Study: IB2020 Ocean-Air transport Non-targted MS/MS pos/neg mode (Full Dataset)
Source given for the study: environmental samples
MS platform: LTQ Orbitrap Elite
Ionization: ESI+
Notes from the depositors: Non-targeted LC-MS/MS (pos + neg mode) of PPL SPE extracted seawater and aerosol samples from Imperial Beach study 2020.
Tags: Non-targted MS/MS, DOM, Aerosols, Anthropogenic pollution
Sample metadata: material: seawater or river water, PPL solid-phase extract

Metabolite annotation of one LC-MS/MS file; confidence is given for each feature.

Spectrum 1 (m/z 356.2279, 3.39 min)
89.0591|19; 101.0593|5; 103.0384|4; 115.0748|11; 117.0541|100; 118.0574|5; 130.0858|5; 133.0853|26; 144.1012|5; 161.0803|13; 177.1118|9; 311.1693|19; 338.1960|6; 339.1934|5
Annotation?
C15H34NO8+; most likely C15H30O8 as [M+NH4]+. No structure assigned. Estimated probability 0.92.
Assigned peaks: 89.0591 C4H9O2+ | 101.0593 C5H9O2+ | 103.0384 C4H7O3+ | 115.0748 C6H11O2+ | 117.0541 C5H9O3+ | 133.0853 C6H13O3+ | 161.0803 C7H13O4+ | 177.1118 C8H17O4+ | 311.1693 C13H27O8+ (loss of C2H7N)
Chance of each structure for C15H30O8 [M+NH4]+: CCOCCOCCOCCOCCOCCOCC(=O)OC (0.30) | CCOC(=O)CCOCCOCCOCCOCCOCCO (0.04) | not listed (0.66)

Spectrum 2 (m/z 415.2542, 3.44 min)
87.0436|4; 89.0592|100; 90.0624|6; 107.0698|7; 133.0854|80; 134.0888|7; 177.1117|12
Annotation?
Level 3: C18H38O10 | [M+H]+ | Nonaethylene glycol or isomer | OCCOCCOCCOCCOCCOCCOCCOCCOCCO. Compound class: Organic oxygen compounds > Organooxygen compounds.
Assigned peaks: 87.0436 C4H7O2+ | 89.0592 C4H9O2+ | 107.0698 C4H11O3+ | 133.0854 C6H13O3+ | 177.1117 C8H17O4+

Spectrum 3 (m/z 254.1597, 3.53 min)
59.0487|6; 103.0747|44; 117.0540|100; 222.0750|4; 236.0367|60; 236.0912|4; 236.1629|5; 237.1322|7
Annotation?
C10H24NO6+; most likely C10H20O6 as [M+NH4]+. No structure assigned. Class: Carboxylic acids and derivatives. Estimated probability 0.96.
Assigned peaks: 59.0487 C3H7O+ | 103.0747 C5H11O2+ | 117.0540 C5H9O3+ | 237.1322 C10H21O6+ (loss of NH3)
Chance of each structure for C10H20O6 [M+NH4]+: 2-[2-(2-methoxyethoxy)ethoxy]ethyl 2-methoxyacetate, COCCOCCOCCOC(=O)COC (0.15) | methyl 2-[2-[2-(2-methoxyethoxy)ethoxy]ethoxy]acetate, COCCOCCOCCOCC(=O)OC (0.13) | COCCOCCOCCOC(=O)C(C)O (in silico) (0.12) | not listed (0.60)

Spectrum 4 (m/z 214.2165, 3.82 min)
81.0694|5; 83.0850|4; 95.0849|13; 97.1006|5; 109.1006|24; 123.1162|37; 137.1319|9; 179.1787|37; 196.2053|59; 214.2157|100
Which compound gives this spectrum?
Ion formula C13H28NO+; adduct and structure open. Estimated probability 1.00.
Assigned peaks: 81.0694 C6H9+ | 83.0850 C6H11+ | 95.0849 C7H11+ | 97.1006 C7H13+ | 109.1006 C8H13+ | 137.1319 C10H17+ (loss of C3H11NO) | 179.1787 C13H23+ (loss of H2O + NH3) | 196.2053 C13H26N+ (loss of H2O) | 214.2157 C13H28NO+ precursor

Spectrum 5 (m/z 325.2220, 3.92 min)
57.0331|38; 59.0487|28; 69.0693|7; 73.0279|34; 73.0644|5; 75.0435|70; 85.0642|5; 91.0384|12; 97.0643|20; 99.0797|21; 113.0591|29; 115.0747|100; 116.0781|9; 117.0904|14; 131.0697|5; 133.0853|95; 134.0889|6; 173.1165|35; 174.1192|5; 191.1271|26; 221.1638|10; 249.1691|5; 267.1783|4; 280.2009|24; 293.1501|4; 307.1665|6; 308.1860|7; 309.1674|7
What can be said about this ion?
C15H33O7+; most likely C15H32O7 as [M+H]+. No structure assigned. Estimated probability 0.96.
Assigned peaks: 57.0331 C3H5O+ | 59.0487 C3H7O+ | 69.0693 C5H9+ | 73.0279 C3H5O2+ | 73.0644 C4H9O+ | 75.0435 C3H7O2+ | 85.0642 C5H9O+ | 91.0384 C3H7O3+ | 97.0643 C6H9O+ | 99.0797 C6H11O+ | 113.0591 C6H9O2+ | 115.0747 C6H11O2+ | 117.0904 C6H13O2+ | 131.0697 C6H11O3+ | 133.0853 C6H13O3+ | 173.1165 C9H17O3+ | 191.1271 C9H19O4+ | 249.1691 C12H25O5+ (loss of C3H8O2) | 267.1783 C12H27O6+ (loss of C3H6O)
Chance of each structure for C15H32O7 [M+H]+: CC(O)COCC(COCC(C)OCC(C)O)OCC(C)O (0.12) | CC(O)COC(C)COCC(O)COC(C)COC(C)CO (0.05) | not listed (0.83)

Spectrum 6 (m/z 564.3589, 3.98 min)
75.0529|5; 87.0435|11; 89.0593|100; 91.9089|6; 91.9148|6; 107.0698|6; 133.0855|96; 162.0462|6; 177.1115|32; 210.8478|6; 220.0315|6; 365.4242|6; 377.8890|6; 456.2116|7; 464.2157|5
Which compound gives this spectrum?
Best structure, with high confidence: dodecaethylene glycol, OCCOCCOCCOCCOCCOCCOCCOCCOCCOCCOCCOCCO (C24H50O13, [M+NH4]+). Class: Organooxygen compounds. Estimated probability 0.94.
Assigned peaks: 87.0435 C4H7O2+ | 89.0593 C4H9O2+ (*CCOCCO) | 107.0698 C4H11O3+ (*OCCOCCO) | 133.0855 C6H13O3+ (*CCOCCOCCO) | 177.1115 C8H17O4+ (*CCOCCOCCOCCO)
Chance of each structure for C24H50O13 [M+NH4]+: dodecaethylene glycol, OCCOCCOCCOCCOCCOCCOCCOCCOCCOCCOCCOCCO (0.94) | not listed (0.06)

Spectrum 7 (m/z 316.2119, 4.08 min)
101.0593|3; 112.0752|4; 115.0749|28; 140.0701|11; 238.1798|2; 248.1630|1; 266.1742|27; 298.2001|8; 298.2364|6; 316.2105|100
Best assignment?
C16H30NO5+; most likely C16H29NO5 as [M+H]+. No structure assigned. Estimated probability 0.79.
Assigned peaks: 101.0593 C5H9O2+ | 112.0752 C6H10NO+ | 115.0749 C6H11O2+ | 140.0701 C7H10NO2+ | 238.1798 C14H24NO2+ (loss of C2H6O3) | 248.1630 C15H22NO2+ (loss of CH8O3) | 266.1742 C15H24NO3+ (loss of CH6O2) | 298.2001 C16H28NO4+ (loss of H2O) | 316.2105 C16H30NO5+ precursor
Chance of each structure for C16H29NO5 [M+H]+: 11-(4-carboxybutanoylamino)undecanoic acid, O=C(O)CCCCCCCCCCNC(=O)CCCC(=O)O (0.04) | O=C(O)CCCCCCCCC(=O)NCCCCCC(=O)O (in silico) (0.04) | O=C(O)CCCCCCCCCCC(=O)NCCCC(=O)O (in silico) (0.03) | not listed (0.89)

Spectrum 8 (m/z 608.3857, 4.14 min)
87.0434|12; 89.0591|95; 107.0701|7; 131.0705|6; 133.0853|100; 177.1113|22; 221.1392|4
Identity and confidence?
Best structure, with high confidence: HO-PEG13-OH, OCCOCCOCCOCCOCCOCCOCCOCCOCCOCCOCCOCCOCCO (C26H54O14, [M+NH4]+). Class: Organooxygen compounds. Estimated probability 0.96.
Assigned peaks: 87.0434 C4H7O2+ | 89.0591 C4H9O2+ (*CCOCCO) | 107.0701 C4H11O3+ (*OCCOCCO) | 131.0705 C6H11O3+ | 133.0853 C6H13O3+ (*CCOCCOCCO) | 177.1113 C8H17O4+ (*CCOCCOCCOCCO)
Chance of each structure for C26H54O14 [M+NH4]+: HO-PEG13-OH, OCCOCCOCCOCCOCCOCCOCCOCCOCCOCCOCCOCCOCCO (0.96) | not listed (0.04)

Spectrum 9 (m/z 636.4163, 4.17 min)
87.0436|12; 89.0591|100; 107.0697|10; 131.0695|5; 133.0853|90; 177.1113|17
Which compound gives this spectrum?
C28H62NO14+; most likely C28H58O14 as [M+NH4]+. No structure assigned. Class: Organooxygen compounds. Estimated probability 0.92.
Assigned peaks: 87.0436 C4H7O2+ | 89.0591 C4H9O2+ | 107.0697 C4H11O3+ | 131.0695 C6H11O3+ | 133.0853 C6H13O3+ | 177.1113 C8H17O4+
Chance of each structure for C28H58O14 [M+NH4]+: CCOCCOCCOCCOCCOCCOCCOCCOCCOCCOCCOCCOCCOCCO (0.19) | OCCOCCOCCOCCOCCOCCOCCCCOCCOCCOCCOCCOCCOCCO (in silico) (0.13) | not listed (0.68)

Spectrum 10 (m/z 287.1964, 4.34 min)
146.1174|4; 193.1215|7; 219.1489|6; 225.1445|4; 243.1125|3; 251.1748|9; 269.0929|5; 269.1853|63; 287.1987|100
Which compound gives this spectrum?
Ion formula C14H27N2O4+; adduct and structure open. Estimated probability 0.99.
Assigned peaks: 146.1174 C7H16NO2+ | 193.1215 C12H17O2+ (loss of C2H10N2O2) | 219.1489 C13H19N2O+ (loss of CH8O3) | 251.1748 C14H23N2O2+ (loss of 2 H2O) | 269.1853 C14H25N2O3+ (loss of H2O)

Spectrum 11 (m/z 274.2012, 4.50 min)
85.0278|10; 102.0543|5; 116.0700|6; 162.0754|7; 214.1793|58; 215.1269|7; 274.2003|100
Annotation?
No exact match. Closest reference: a known compound, CCCCCCCCNC(CC(=O)O)C(=O)O ([M+H]+ 246.1700), shifted by +28.0313 (+C2H4). 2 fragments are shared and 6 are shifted. Formula C14H27NO4, [M+H]+. The formula is firmer than the structure.
Assigned peaks: 102.0543 C4H8NO2+ | 116.0700 C5H10NO2+ | 162.0754 C6H12NO4+ | 214.1793 C12H24NO2+ (loss of C2H4O2) | 274.2003 C14H28NO4+ precursor

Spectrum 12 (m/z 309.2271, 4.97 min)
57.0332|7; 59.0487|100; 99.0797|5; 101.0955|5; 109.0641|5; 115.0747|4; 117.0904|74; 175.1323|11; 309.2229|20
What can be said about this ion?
C15H33O6+; most likely C15H32O6 as [M+H]+. No structure assigned. Class: Organooxygen compounds. Estimated probability 0.99.
Assigned peaks: 57.0332 C3H5O+ | 59.0487 C3H7O+ | 99.0797 C6H11O+ | 101.0955 C6H13O+ | 109.0641 C7H9O+ | 115.0747 C6H11O2+ | 117.0904 C6H13O2+ | 175.1323 C9H19O3+ | 309.2229 C15H33O6+ precursor
Chance of each structure for C15H32O6 [M+H]+: PPG (5), CC(O)COC(C)COC(C)COC(C)COC(C)CO (0.30) | CC(O)COCC(C)OC(C)COCC(C)OC(C)CO (0.04) | CC(O)COC(C)COCC(C)OCC(C)OCC(C)O (0.04) | not listed (0.62)

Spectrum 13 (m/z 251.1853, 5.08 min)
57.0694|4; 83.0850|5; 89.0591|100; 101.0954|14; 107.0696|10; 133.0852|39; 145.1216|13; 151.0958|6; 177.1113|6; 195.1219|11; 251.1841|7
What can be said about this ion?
Putatively Tetraethyleneglycol monobutyl ether (C12H26O5, [M+H]+): CCCCOCCOCCOCCOCCO.
Assigned peaks: 57.0694 C4H9+ (*CCCC) | 83.0850 C6H11+ | 89.0591 C4H9O2+ (*CCOCCO) | 101.0954 C6H13O+ (*CCOCCCC) | 107.0696 C4H11O3+ (*OCCOCCO) | 133.0852 C6H13O3+ (*CCOCCOCCO) | 145.1216 C8H17O2+ (*CCOCCOCCCC) | 151.0958 C6H15O4+ (*OCCOCCOCCO) | 177.1113 C8H17O4+ (*CCOCCOCCOCCO) | 195.1219 C8H19O5+ (*OCCOCCOCCOCCO) | 251.1841 C12H27O5+ precursor

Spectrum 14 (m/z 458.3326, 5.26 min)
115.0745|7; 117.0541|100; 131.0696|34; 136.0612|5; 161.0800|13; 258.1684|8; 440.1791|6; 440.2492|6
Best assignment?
Ion formula C21H48NO9+; adduct and structure open. Another ion of the same compound would help confirm this. Estimated probability 0.95.
Assigned peaks: 115.0745 C6H11O2+ | 117.0541 C5H9O3+ | 131.0696 C6H11O3+ | 161.0800 C7H13O4+

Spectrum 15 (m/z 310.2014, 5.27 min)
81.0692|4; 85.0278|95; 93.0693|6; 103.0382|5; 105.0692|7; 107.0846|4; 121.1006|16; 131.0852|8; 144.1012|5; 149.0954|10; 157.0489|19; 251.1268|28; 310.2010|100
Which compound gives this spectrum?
[M+H]+ of CAR 10:3, C17H27NO4 (rule-based lipid annotation).
Assigned peaks: 81.0692 C6H9+ | 85.0278 C4H5O2+ | 93.0693 C7H9+ | 103.0382 C4H7O3+ | 105.0692 C8H9+ | 107.0846 C8H11+ | 121.1006 C9H13+ | 131.0852 C10H11+ | 144.1012 C7H14NO2+ | 149.0954 C10H13O+ | 157.0489 C7H9O4+ | 251.1268 C14H19O4+ (loss of C3H9N) | 310.2010 C17H28NO4+ precursor

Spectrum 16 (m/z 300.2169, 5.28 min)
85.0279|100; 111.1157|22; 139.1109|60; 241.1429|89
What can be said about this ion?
Ion formula C16H30NO4+; adduct and structure open. Class: Fatty Acyls. Estimated probability 0.97.
Assigned peaks: 85.0279 C4H5O2+ | 111.1157 C8H15+ | 139.1109 C9H15O+ | 241.1429 C13H21O4+ (loss of C3H9N)

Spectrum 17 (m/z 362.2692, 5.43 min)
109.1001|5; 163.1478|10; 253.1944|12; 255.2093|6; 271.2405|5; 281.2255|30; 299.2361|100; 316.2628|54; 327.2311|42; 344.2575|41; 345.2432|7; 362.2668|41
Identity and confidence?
Ion formula C22H36NO3+; adduct and structure open. Estimated probability 0.99.
Assigned peaks: 109.1001 C8H13+ | 163.1478 C12H19+ | 253.1944 C19H25+ | 255.2093 C19H27+ | 271.2405 C20H31+ (loss of C2H5NO3) | 281.2255 C21H29+ (loss of CH7NO3) | 299.2361 C21H31O+ (loss of CH5NO2) | 316.2628 C21H34NO+ (loss of CH2O2) | 327.2311 C22H31O2+ (loss of H2O + NH3) | 344.2575 C22H34NO2+ (loss of H2O) | 362.2668 C22H36NO3+ precursor

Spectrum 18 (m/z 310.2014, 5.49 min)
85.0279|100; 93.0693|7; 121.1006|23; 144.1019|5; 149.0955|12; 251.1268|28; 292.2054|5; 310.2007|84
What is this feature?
CAR 10:3, C17H27NO4, [M+H]+; acylcarnitine by its class-specific fragments.
Assigned peaks: 85.0279 C4H5O2+ | 93.0693 C7H9+ | 121.1006 C9H13+ | 144.1019 C7H14NO2+ | 149.0955 C10H13O+ | 251.1268 C14H19O4+ (loss of C3H9N) | 310.2007 C17H28NO4+ precursor

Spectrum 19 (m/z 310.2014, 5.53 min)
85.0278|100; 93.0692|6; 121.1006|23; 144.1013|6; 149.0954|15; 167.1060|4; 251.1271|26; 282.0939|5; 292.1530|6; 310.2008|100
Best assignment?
Fragments are those of a acylcarnitine. Mass fits CAR 10:3, C17H27NO4, as [M+H]+.
Assigned peaks: 85.0278 C4H5O2+ | 93.0692 C7H9+ | 121.1006 C9H13+ | 144.1013 C7H14NO2+ | 149.0954 C10H13O+ | 167.1060 C10H15O2+ | 251.1271 C14H19O4+ (loss of C3H9N) | 310.2008 C17H28NO4+ precursor

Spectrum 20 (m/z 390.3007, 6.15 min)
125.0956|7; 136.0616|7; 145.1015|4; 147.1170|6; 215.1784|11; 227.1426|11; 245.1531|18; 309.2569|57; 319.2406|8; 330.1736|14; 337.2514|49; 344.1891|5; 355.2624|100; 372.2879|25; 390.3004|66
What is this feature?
C24H40NO3+; most likely C24H39NO3 as [M+H]+. No structure assigned. Class: Steroids and steroid derivatives. Estimated probability 0.77.
Assigned peaks: 125.0956 C8H13O+ | 145.1015 C11H13+ | 147.1170 C11H15+ | 215.1784 C16H23+ | 245.1531 C16H21O2+ | 309.2569 C23H33+ (loss of CH7NO3) | 319.2406 C24H31+ (loss of H9NO3) | 337.2514 C24H33O+ (loss of 2 H2O + NH3) | 355.2624 C24H35O2+ (loss of H2O + NH3) | 372.2879 C24H38NO2+ (loss of H2O) | 390.3004 C24H40NO3+ precursor

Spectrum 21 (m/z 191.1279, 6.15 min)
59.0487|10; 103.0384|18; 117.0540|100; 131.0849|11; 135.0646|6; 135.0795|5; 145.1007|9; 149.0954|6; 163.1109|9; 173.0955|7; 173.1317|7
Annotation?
C9H19O4+; most likely C9H18O4 as [M+H]+. No structure assigned. Estimated probability 0.92.
Assigned peaks: 59.0487 C3H7O+ | 103.0384 C4H7O3+ (loss of C5H12O) | 117.0540 C5H9O3+ (loss of C4H10O) | 135.0646 C5H11O4+ (loss of C4H8)

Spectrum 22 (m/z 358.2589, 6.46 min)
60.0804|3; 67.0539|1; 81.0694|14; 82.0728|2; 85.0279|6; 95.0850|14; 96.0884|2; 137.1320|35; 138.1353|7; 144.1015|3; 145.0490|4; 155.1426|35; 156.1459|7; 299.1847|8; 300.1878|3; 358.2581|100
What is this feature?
Ion formula C19H36NO5+; adduct and structure open. Estimated probability 0.99.
Assigned peaks: 60.0804 C3H10N+ | 67.0539 C5H7+ | 81.0694 C6H9+ | 85.0279 C4H5O2+ | 95.0850 C7H11+ | 137.1320 C10H17+ | 144.1015 C7H14NO2+ | 145.0490 C6H9O4+ | 155.1426 C10H19O+ | 299.1847 C16H27O5+ (loss of C3H9N) | 358.2581 C19H36NO5+ precursor
